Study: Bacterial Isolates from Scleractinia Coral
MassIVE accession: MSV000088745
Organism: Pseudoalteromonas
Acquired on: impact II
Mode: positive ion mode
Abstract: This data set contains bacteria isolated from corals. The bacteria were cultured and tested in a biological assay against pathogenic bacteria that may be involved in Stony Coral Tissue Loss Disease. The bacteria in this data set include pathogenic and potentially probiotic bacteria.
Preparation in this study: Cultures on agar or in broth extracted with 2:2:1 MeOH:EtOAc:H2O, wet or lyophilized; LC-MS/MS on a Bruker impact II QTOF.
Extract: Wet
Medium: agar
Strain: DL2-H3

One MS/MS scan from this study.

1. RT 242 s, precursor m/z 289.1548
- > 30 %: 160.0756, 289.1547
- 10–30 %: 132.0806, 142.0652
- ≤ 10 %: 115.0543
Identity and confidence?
Ion formula C16H21N2O3+; adduct and structure open.
Peak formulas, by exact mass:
- 289.1547: C16H21N2O3+ (precursor)
- 160.0756: C10H10NO+
- 142.0652: C10H8N+
- 132.0806: C9H10N+
Ranked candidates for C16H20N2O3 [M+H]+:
- N-[2-(5-hydroxy-1H-indol-3-yl)ethyl]-5-oxohexanamide, CC(=O)CCCC(=O)NCCc1c[nH]c2ccc(O)cc12: 12%
- other: 88%
